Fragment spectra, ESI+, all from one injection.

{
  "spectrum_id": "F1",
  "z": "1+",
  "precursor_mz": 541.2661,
  "data": {"86.097": [26, "C5H12N+"], "120.081": [100, "C8H10N+"], "166.087": [7, "C9H12NO2+"], "183.113": [5, "C9H15N2O2+"], "201.123": [5, "C9H17N2O3+"], "229.119": [14, "C10H17N2O4+"], "235.108": [11, "C12H15N2O3+"], "263.102": 4, "313.155": [23, "C18H21N2O3+"], "376.186": 4}
}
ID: Likely formula C28H36N4O7 ([M+H]+, ion C28H37N4O7+). Class: Polypeptides. RT 318 s.
Candidates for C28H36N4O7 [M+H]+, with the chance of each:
CC(C)CC(N)C(=O)NC(CC(=O)O)C(=O)NC(Cc1ccccc1)C(=O)NC(Cc1ccccc1)C(=O)O (in silico) (16%)
none of these (84%)

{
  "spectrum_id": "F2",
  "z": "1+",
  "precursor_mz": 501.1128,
  "data": {"86.097": [15, "C5H12N+"], "128.032": [22, "C3H7NNaO3+"], "159.006": [41, "C7H4NaO3+"], "229.080": [52, "C7H14N2NaO5+"], "238.072": [30, "C11H12NO5+"], "260.053": [100, "C11H11NNaO5+"], "264.049": [60, "C10H11NNaO6+"], "365.096": 86, "366.102": 14, "501.112": [51, "C21H22N2NaO11+ precursor"]}
}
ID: Likely formula C21H22N2O11 ([M+Na]+, ion C21H22N2NaO11+). Another ion of the same compound would help confirm this. RT 345 s.

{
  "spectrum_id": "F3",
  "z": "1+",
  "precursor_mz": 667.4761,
  "data": {"86.097": [43, "C5H12N+"], "183.150": [86, "C10H19N2O+"], "185.165": [19, "C10H21N2O+"], "211.144": [100, "C11H19N2O2+"], "324.229": [40, "C17H30N3O3+"], "342.240": [29, "C17H32N3O4+"], "423.295": 13, "455.324": [28, "C23H43N4O5+"], "536.380": [12, "C28H50N5O5+"], "667.475": [12, "C34H63N6O7+ precursor"]}
}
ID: Likely formula C34H62N6O7 ([M+H]+, ion C34H63N6O7+). RT 340 s.

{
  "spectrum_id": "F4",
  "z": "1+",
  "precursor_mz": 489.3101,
  "data": {"86.097": [81, "C5H12N+"], "120.081": [94, "C8H10N+"], "183.149": [100, "C10H19N2O+"], "211.144": [71, "C11H19N2O2+"], "217.134": [85, "C13H17N2O+"], "245.129": [66, "C14H17N2O2+"], "279.171": [30, "C15H23N2O3+"], "342.239": [25, "C17H32N3O4+"], "376.224": [32, "C20H30N3O4+"], "489.308": [76, "C26H41N4O5+ precursor"]}
}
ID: Likely formula C26H40N4O5 ([M+H]+, ion C26H41N4O5+). Class: Polypeptides. RT 317 s.

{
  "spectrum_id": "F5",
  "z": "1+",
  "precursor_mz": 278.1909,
  "data": {"84.081": [6, "C5H10N+"], "91.054": [25, "C7H7+"], "105.070": [20, "C8H9+"], "117.070": [18, "C9H9+"], "155.086": [7, "C12H11+"], "191.086": [11, "C15H11+"], "213.923": 17, "218.109": [5, "C17H14+•"], "233.133": [36, "C18H17+"], "278.191": [100, "C20H24N+ precursor"]}
}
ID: The ion is C20H24N+. Class: Dibenzocycloheptenes. RT 354 s.

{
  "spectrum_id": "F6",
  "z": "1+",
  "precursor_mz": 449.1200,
  "data": {"121.028": [23, "C7H5O2+"], "134.060": [5, "C8H8NO+"], "137.023": [24, "C7H5O3+"], "157.061": [5, "C6H9N2O3+"], "162.055": [16, "C9H8NO2+"], "178.050": [10, "C9H8NO3+"], "180.066": [12, "C9H10NO3+"], "196.061": [18, "C9H10NO4+"], "208.061": [100, "C10H10NO4+"], "224.056": [81, "C10H10NO5+"]}
}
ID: Likely formula C20H20N2O10 ([M+H]+, ion C20H21N2O10+). Class: Peptidomimetics. RT 348 s.

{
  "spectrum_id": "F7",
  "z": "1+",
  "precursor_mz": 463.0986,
  "data": {"137.023": [19, "C7H5O3+"], "150.055": [4, "C8H8NO2+"], "153.018": [26, "C7H5O4+"], "178.050": [14, "C9H8NO3+"], "194.045": [9, "C9H8NO4+"], "206.045": [5, "C10H8NO4+"], "222.040": [13, "C10H8NO5+"], "224.056": [100, "C10H10NO5+"], "240.051": [39, "C10H10NO6+"], "242.066": [4, "C10H12NO6+"]}
}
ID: The ion is C20H19N2O11+. Class: Carboxylic acids and derivatives. RT 367 s.

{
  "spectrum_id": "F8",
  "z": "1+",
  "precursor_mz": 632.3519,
  "data": {"86.097": [89, "C5H12N+"], "88.039": [73, "C3H6NO2+"], "185.166": [17, "C10H21N2O+"], "231.171": [60, "C11H23N2O3+"], "285.108": [52, "C12H17N2O6+"], "303.118": 33, "356.184": 26, "374.194": 40, "384.177": [91, "C17H26N3O7+"], "402.187": [100, "C17H28N3O8+"]}
}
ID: Likely formula C28H49N5O11 ([M+H]+, ion C28H50N5O11+). RT 355 s.

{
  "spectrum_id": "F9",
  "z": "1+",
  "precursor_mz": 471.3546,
  "data": {"86.097": [100, "C5H12N+"], "120.081": 2, "199.181": [43, "C11H23N2O+"], "227.176": [37, "C12H23N2O2+"], "245.186": [34, "C12H25N2O3+"], "340.261": [6, "C18H34N3O3+"]}
}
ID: Likely formula C24H46N4O5 ([M+H]+, ion C24H47N4O5+). RT 319 s.

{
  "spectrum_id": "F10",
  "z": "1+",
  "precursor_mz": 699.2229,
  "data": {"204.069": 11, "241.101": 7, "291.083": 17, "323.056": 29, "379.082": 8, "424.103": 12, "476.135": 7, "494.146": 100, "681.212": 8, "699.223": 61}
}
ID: No annotation. RT 331 s.

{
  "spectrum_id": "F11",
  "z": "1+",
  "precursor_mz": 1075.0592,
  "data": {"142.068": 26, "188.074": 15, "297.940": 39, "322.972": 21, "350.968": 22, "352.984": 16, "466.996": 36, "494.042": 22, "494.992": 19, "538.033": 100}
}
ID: No annotation. RT 335 s.

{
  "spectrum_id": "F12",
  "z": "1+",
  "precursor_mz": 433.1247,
  "data": {"121.029": [28, "C7H5O2+"], "134.060": 4, "157.061": 3, "162.055": [16, "C9H8NO2+"], "180.066": [17, "C9H10NO3+"], "208.061": [100, "C10H10NO4+"]}
}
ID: Likely formula C20H20N2O9 ([M+H]+, ion C20H21N2O9+). RT 382 s.
Candidates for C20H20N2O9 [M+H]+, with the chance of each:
O=C(NC(COC(=O)C(CO)NC(=O)c1ccccc1O)C(=O)O)c1ccccc1O (in silico) (20%)
none of these (80%)

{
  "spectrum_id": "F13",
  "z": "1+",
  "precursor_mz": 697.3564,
  "data": {"86.097": [67, "C5H12N+"], "120.081": [100, "C8H10N+"], "177.102": [33, "C10H13N2O+"], "201.124": [19, "C9H17N2O3+"], "229.119": [49, "C10H17N2O4+"], "286.140": [47, "C12H20N3O5+"], "320.124": [36, "C15H18N3O5+"], "387.204": 24, "405.214": 39, "419.193": [28, "C20H27N4O6+"]}
}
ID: Likely formula C35H48N6O9 ([M+H]+, ion C35H49N6O9+). RT 328 s.

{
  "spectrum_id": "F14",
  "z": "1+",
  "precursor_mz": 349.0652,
  "data": {"246.001": [5, "C10H9NNaOS2+"], "255.057": [11, "C12H12N2NaOS+"], "271.051": 4, "310.905": 3, "310.935": 3, "317.039": [100, "C13H14N2NaO2S2+"], "331.075": 3, "349.066": [39, "C14H18N2NaO3S2+ precursor"]}
}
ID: Likely formula C14H18N2O3S2 ([M+Na]+, ion C14H18N2NaO3S2+). Another ion of the same compound would help confirm this. RT 379 s.

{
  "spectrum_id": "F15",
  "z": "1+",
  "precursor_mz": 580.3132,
  "data": {"86.097": [36, "C5H12N+"], "120.081": [36, "C8H10N+"], "127.087": [20, "C6H11N2O+"], "136.076": [27, "C8H10NO+"], "159.092": [39, "C10H11N2+"], "217.134": [88, "C13H17N2O+"], "233.166": [16, "C14H21N2O+"], "245.129": [100, "C14H17N2O2+"], "286.154": [18, "C16H20N3O2+"], "358.213": [21, "C20H28N3O3+"]}
}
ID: Likely formula C31H41N5O6 ([M+H]+, ion C31H42N5O6+). Class: Polypeptides. RT 316 s.

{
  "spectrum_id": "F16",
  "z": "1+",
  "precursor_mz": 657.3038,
  "data": {"115.050": [17, "C4H7N2O2+"], "120.081": [76, "C8H10N+"], "132.081": [24, "C9H10N+"], "166.086": [16, "C9H12NO2+"], "187.087": [36, "C11H11N2O+"], "191.118": [27, "C11H15N2O+"], "219.113": [28, "C12H15N2O2+"], "246.124": [64, "C13H16N3O2+"], "274.119": [100, "C14H16N3O3+"], "421.188": [29, "C23H25N4O4+"]}
}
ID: Likely formula C35H40N6O7 ([M+H]+, ion C35H41N6O7+). Class: Polypeptides. RT 337 s.
Candidates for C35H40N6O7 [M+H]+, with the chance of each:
CC(NC(=O)C(Cc1ccccc1)NC(=O)C(Cc1c[nH]c2ccccc12)NC(=O)C(N)CO)C(=O)NC(Cc1ccccc1)C(=O)O (in silico) (20%)
none of these (80%)

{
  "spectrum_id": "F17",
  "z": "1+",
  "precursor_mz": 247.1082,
  "data": {"120.044": 2, "124.087": 4, "187.087": [46, "C11H11N2O+"], "215.082": [82, "C12H11N2O2+"], "219.113": [22, "C12H15N2O2+"], "247.108": [100, "C13H15N2O3+ precursor"]}
}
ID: Likely formula C13H14N2O3 ([M+H]+, ion C13H15N2O3+). RT 354 s.
Candidates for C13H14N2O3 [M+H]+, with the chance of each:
COC1CC2C(=O)Nc3ccccc3C(=O)N2C1 (21%)
COC1CCN2C(=O)c3ccccc3NC(=O)C12 (8%)
none of these (71%)

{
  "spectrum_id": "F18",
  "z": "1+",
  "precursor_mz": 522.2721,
  "data": {"86.097": [11, "C5H12N+"], "130.065": [7, "C9H8N+"], "132.081": [11, "C9H10N+"], "159.092": [100, "C10H11N2+"], "187.087": [13, "C11H11N2O+"], "216.113": [10, "C12H14N3O+"], "244.108": [20, "C13H14N3O2+"], "335.139": [17, "C20H19N2O3+"], "352.167": [12, "C20H22N3O3+"], "357.192": [10, "C19H25N4O3+"]}
}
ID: Likely formula C28H35N5O5 ([M+H]+, ion C28H36N5O5+). Class: Polypeptides. RT 324 s.
Candidates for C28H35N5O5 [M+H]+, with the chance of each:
CC(C)CC(N)C(=O)NCC(=O)NC(Cc1c[nH]c2ccccc12)C(=O)NC(Cc1ccccc1)C(=O)O (in silico) (15%)
none of these (85%)

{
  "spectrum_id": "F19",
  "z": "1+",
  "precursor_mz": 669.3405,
  "data": {"120.081": [30, "C8H10N+"], "132.081": [5, "C9H10N+"], "159.092": [100, "C10H11N2+"], "187.087": [10, "C11H11N2O+"], "224.056": [11, "C10H10NO5+"], "244.109": [9, "C13H14N3O2+"], "279.172": [7, "C15H23N2O3+"], "391.177": [20, "C22H23N4O3+"], "510.250": [4, "C30H32N5O3+"], "538.246": [5, "C31H32N5O4+"]}
}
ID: Likely formula C37H44N6O6 ([M+H]+, ion C37H45N6O6+). Class: Polypeptides. RT 353 s.

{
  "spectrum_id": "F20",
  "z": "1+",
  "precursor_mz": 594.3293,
  "data": {"86.097": [14, "C5H12N+"], "130.065": [8, "C9H8N+"], "132.081": [10, "C9H10N+"], "136.076": [36, "C8H10NO+"], "144.081": [14, "C10H10N+"], "159.092": [100, "C10H11N2+"], "249.160": [23, "C14H21N2O2+"], "277.155": [11, "C15H21N2O3+"], "301.155": [58, "C17H21N2O3+"], "318.182": [37, "C17H24N3O3+"]}
}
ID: Likely formula C32H43N5O6 ([M+H]+, ion C32H44N5O6+). Class: Polypeptides. RT 332 s.
Candidates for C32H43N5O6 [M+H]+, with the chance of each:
CC(C)CC(NC(=O)C(Cc1c[nH]c2ccccc12)NC(=O)C(CC(C)C)NC(=O)C(N)Cc1ccc(O)cc1)C(=O)O (in silico) (6%)
CCC(C)C(NC(=O)C(Cc1c[nH]c2ccccc12)NC(=O)C(CC(C)C)NC(=O)C(N)Cc1ccc(O)cc1)C(=O)O (in silico) (4%)
none of these (90%)

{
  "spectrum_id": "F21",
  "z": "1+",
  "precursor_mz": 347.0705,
  "data": {"137.006": [27, "C7H5OS+"], "230.063": [10, "C13H12NOS+"], "244.043": [44, "C13H10NO2S+"], "258.059": [67, "C14H12NO2S+"], "285.070": [26, "C15H13N2O2S+"], "286.053": [56, "C15H12NO3S+"], "301.064": [12, "C15H13N2O3S+"], "302.048": [18, "C15H12NO4S+"], "330.043": [100, "C16H12NO5S+"], "347.070": [28, "C16H15N2O5S+ precursor"]}
}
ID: The ion is C16H15N2O5S+. RT 374 s.

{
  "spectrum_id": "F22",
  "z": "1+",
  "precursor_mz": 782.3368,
  "data": {"130.065": [62, "C9H8N+"], "132.081": [27, "C9H10N+"], "136.076": [100, "C8H10NO+"], "143.045": [34, "C5H7N2O3+"], "159.092": [29, "C10H11N2+"], "274.119": [97, "C14H16N3O3+"], "284.103": [45, "C15H14N3O3+"], "302.114": 70, "417.141": 93, "488.178": 48}
}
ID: Likely formula C37H47N7O12 ([M+H]+, ion C37H48N7O12+). Class: Polypeptides. RT 321 s.

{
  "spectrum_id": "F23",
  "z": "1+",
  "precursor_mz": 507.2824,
  "data": {"86.097": [46, "C5H12N+"], "120.081": [100, "C8H10N+"], "166.087": [5, "C9H12NO2+"], "183.113": [5, "C9H15N2O2+"], "201.124": [79, "C9H17N2O3+"], "229.119": [40, "C10H17N2O4+"], "279.171": [37, "C15H23N2O3+"], "331.166": 3, "342.203": [4, "C16H28N3O5+"], "376.188": [5, "C19H26N3O5+"]}
}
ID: Likely formula C25H38N4O7 ([M+H]+, ion C25H39N4O7+). Class: Polypeptides. RT 321 s.

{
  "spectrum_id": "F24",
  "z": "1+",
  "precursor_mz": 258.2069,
  "data": {"81.070": [14, "C6H9+"], "93.070": [13, "C7H9+"], "95.086": [22, "C7H11+"], "109.101": [12, "C8H13+"], "121.101": [15, "C9H13+"], "177.164": [12, "C13H21+"], "194.191": [100, "C13H24N+"], "212.201": [100, "C13H26NO+"], "240.196": [17, "C14H26NO2+"], "258.206": [47, "C14H28NO3+ precursor"]}
}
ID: Likely formula C14H27NO3 ([M+H]+, ion C14H28NO3+). RT 377 s.
Candidates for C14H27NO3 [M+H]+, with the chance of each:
2-amino-3-oxotetradecanoic acid, CCCCCCCCCCCC(=O)C(N)C(=O)O (13%)
none of these (87%)

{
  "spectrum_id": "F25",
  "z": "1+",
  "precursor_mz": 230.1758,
  "data": {"81.070": [5, "C6H9+"], "83.086": [7, "C6H11+"], "93.070": [5, "C7H9+"], "107.086": [5, "C8H11+"], "149.133": [19, "C11H17+"], "166.159": [25, "C11H20N+"], "167.143": [8, "C11H19O+"], "184.170": [5, "C11H22NO+"], "194.154": [12, "C12H20NO+"], "212.165": [100, "C12H22NO2+"]}
}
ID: Likely formula C12H23NO3 ([M+H]+, ion C12H24NO3+). Class: Fatty Acyls. RT 371 s.
Candidates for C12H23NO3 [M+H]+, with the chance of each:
12-amino-12-oxododecanoic acid, NC(=O)CCCCCCCCCCC(=O)O (in silico) (21%)
none of these (79%)

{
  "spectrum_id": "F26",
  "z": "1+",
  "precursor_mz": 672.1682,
  "data": {"121.029": [13, "C7H5O2+"], "137.023": [25, "C7H5O3+"], "157.061": [7, "C6H9N2O3+"], "162.055": [7, "C9H8NO2+"], "178.050": [10, "C9H8NO3+"], "180.066": [5, "C9H10NO3+"], "196.061": [14, "C9H10NO4+"], "206.045": [9, "C10H8NO4+"], "208.061": [47, "C10H10NO4+"], "224.056": [100, "C10H10NO5+"]}
}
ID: Likely formula C30H29N3O15 ([M+H]+, ion C30H30N3O15+). Class: Carboxylic acids and derivatives. RT 380 s.
Candidates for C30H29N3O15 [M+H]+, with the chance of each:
O=C(NC1COC(=O)C(NC(=O)c2cccc(O)c2O)COC(=O)C(NC(O)c2cccc(O)c2O)COC1=O)c1cccc(O)c1O (10%)
O=C(NC(CO)C(=O)OCC(NC(=O)c1cccc(O)c1O)C(=O)OCC(NC(=O)c1cccc(O)c1O)C(=O)O)c1ccccc1O (in silico) (6%)
O=C(NC(COC(=O)C(CO)NC(=O)c1cccc(O)c1O)C(=O)OCC(NC(=O)c1cccc(O)c1O)C(=O)O)c1ccccc1O (in silico) (4%)
none of these (80%)

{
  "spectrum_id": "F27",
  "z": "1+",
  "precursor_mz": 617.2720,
  "data": {"86.097": [9, "C5H12N+"], "130.065": [12, "C9H8N+"], "159.092": [100, "C10H11N2+"], "170.060": [10, "C11H8NO+"], "181.097": [14, "C9H13N2O2+"], "188.071": [12, "C11H10NO2+"], "245.092": [31, "C13H13N2O3+"], "374.151": [13, "C22H20N3O3+"], "391.176": 22, "395.172": [14, "C21H23N4O4+"]}
}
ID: Likely formula C32H36N6O7 ([M+H]+, ion C32H37N6O7+). Class: Polypeptides. RT 314 s.
Candidates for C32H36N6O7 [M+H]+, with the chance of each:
NC(CCC(=O)O)C(=O)N1CCCC1C(=O)NC(Cc1c[nH]c2ccccc12)C(=O)NC(Cc1c[nH]c2ccccc12)C(=O)O (in silico) (17%)
none of these (83%)

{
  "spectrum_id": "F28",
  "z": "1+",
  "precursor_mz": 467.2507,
  "data": {"179.118": [15, "C10H15N2O+"], "181.098": [24, "C9H13N2O2+"], "183.113": [15, "C9H15N2O2+"], "207.113": [15, "C11H15N2O2+"], "262.155": [45, "C14H20N3O2+"], "280.166": [19, "C14H22N3O3+"], "290.150": [62, "C15H20N3O3+"], "308.161": [45, "C15H22N3O4+"], "318.145": [100, "C16H20N3O4+"], "336.156": [18, "C16H22N3O5+"]}
}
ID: The ion is C22H35N4O7+. RT 338 s.

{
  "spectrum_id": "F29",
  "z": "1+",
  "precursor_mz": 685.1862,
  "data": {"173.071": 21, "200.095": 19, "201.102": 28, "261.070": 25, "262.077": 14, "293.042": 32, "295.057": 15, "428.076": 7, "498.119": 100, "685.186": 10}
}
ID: No annotation. RT 339 s.

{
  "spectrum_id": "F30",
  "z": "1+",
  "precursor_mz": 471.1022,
  "data": {"128.032": [39, "C3H7NNaO3+"], "143.011": [14, "C7H4NaO2+"], "159.006": [26, "C7H4NaO3+"], "230.043": [49, "C10H9NNaO4+"], "246.038": [42, "C10H9NNaO5+"], "248.053": [63, "C10H11NNaO5+"], "264.048": [100, "C10H11NNaO6+"], "335.085": [46, "C13H16N2NaO7+"], "351.081": [29, "C13H16N2NaO8+"], "471.102": [39, "C20H20N2NaO10+ precursor"]}
}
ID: Likely formula C20H20N2O10 ([M+Na]+, ion C20H20N2NaO10+). Class: Peptidomimetics. RT 349 s.
Candidates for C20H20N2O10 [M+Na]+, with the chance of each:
O=C(NC(CO)C(=O)OCC(NC(=O)c1cccc(O)c1O)C(=O)O)c1ccccc1O (in silico) (9%)
O=C(NC(COC(=O)C(CO)NC(=O)c1cccc(O)c1O)C(=O)O)c1ccccc1O (in silico) (8%)
none of these (83%)

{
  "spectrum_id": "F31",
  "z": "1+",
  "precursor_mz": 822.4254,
  "data": {"86.097": [100, "C5H12N+"], "187.144": [21, "C9H19N2O2+"], "199.071": [11, "C8H11N2O4+"], "201.123": [36, "C9H17N2O3+"], "215.103": 17, "217.082": [20, "C8H13N2O5+"], "229.118": [20, "C10H17N2O4+"], "312.156": 26, "330.166": 14, "544.262": [14, "C23H38N5O10+"]}
}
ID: Likely formula C38H59N7O13 ([M+H]+, ion C38H60N7O13+). RT 326 s.

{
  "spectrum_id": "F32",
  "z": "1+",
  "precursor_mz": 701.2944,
  "data": {"132.081": [11, "C9H10N+"], "159.092": [100, "C10H11N2+"], "187.087": [14, "C11H11N2O+"], "230.129": [10, "C13H16N3O+"], "235.108": [71, "C12H15N2O3+"], "258.124": [18, "C14H16N3O2+"], "263.103": 46, "334.140": [33, "C16H20N3O5+"], "351.134": 29, "368.161": [17, "C20H22N3O4+"]}
}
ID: Likely formula C36H40N6O9 ([M+H]+, ion C36H41N6O9+). Class: Polypeptides. RT 322 s.
Candidates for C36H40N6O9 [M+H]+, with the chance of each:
CC(NC(=O)C(Cc1ccccc1)NC(=O)C(N)CC(=O)O)C(=O)NC(Cc1c[nH]c2ccccc12)C(=O)NC(Cc1ccc(O)cc1)C(=O)O (in silico) (22%)
none of these (78%)

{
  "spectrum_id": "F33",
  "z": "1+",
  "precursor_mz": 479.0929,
  "data": {"137.024": [33, "C7H5O3+"], "157.061": [12, "C6H9N2O3+"], "175.072": [22, "C6H11N2O4+"], "178.050": [15, "C9H8NO3+"], "196.060": [11, "C9H10NO4+"], "210.040": [27, "C9H8NO5+"], "224.056": [100, "C10H10NO5+"], "238.035": [68, "C10H8NO6+"], "307.057": [16, "C13H11N2O7+"], "343.077": [13, "C13H15N2O9+"]}
}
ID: Likely formula C20H18N2O12 ([M+H]+, ion C20H19N2O12+). RT 315 s.

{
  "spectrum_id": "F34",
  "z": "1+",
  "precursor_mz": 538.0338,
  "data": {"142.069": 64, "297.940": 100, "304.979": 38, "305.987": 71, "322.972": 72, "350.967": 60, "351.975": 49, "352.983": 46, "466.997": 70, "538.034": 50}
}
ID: Not annotated. RT 333 s.

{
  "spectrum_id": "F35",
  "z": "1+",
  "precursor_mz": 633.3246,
  "data": {"86.097": [36, "C5H12N+"], "130.065": [13, "C9H8N+"], "132.081": [12, "C9H10N+"], "143.045": [18, "C5H7N2O3+"], "187.087": [17, "C11H11N2O+"], "199.181": [11, "C11H23N2O+"], "274.119": [64, "C14H16N3O3+"], "284.103": [29, "C15H14N3O3+"], "302.114": [100, "C15H16N3O4+"], "415.198": 43}
}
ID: Likely formula C30H44N6O9 ([M+H]+, ion C30H45N6O9+). Class: Polypeptides. RT 317 s.

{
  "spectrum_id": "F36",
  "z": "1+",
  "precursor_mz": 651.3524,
  "data": {"86.097": [25, "C5H12N+"], "130.065": [10, "C9H8N+"], "136.076": [28, "C8H10NO+"], "159.092": [100, "C10H11N2+"], "249.160": [25, "C14H21N2O2+"], "272.175": [24, "C16H22N3O+"], "277.155": [16, "C15H21N2O3+"], "300.171": [17, "C17H22N3O2+"], "334.177": [11, "C17H24N3O4+"], "463.233": [20, "C26H31N4O4+"]}
}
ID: Likely formula C34H46N6O7 ([M+H]+, ion C34H47N6O7+). Class: Polypeptides. RT 322 s.

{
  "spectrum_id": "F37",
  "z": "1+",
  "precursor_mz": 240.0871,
  "data": {"102.055": [24, "C4H8NO2+"], "120.066": [43, "C4H10NO3+"], "121.029": [100, "C7H5O2+"], "180.066": 4, "208.061": 3, "222.076": [6, "C11H12NO4+"], "240.087": [5, "C11H14NO5+ precursor"]}
}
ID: Likely formula C11H13NO5 ([M+H]+, ion C11H14NO5+). Class: Benzene and substituted derivatives. RT 317 s.
Candidates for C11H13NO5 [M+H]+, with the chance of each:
methyl (2S)-3-hydroxy-2-[(2-hydroxybenzoyl)amino]propanoate, COC(=O)C(CO)NC(=O)c1ccccc1O (in silico) (10%)
none of these (90%)

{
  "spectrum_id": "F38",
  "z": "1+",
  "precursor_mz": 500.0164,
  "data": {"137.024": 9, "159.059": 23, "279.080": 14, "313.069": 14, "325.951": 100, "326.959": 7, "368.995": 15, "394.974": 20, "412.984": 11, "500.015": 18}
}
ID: No confident match or formula. RT 365 s.

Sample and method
Organism or sample type: Escherichia coli
Mass spectrometer: Q Exactive
Preparation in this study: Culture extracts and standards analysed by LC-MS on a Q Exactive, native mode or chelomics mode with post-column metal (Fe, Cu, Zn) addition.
Treatment: domoic acid
Strain: Nissle
Method: chelomics with zinc
Material: culture extract
Project: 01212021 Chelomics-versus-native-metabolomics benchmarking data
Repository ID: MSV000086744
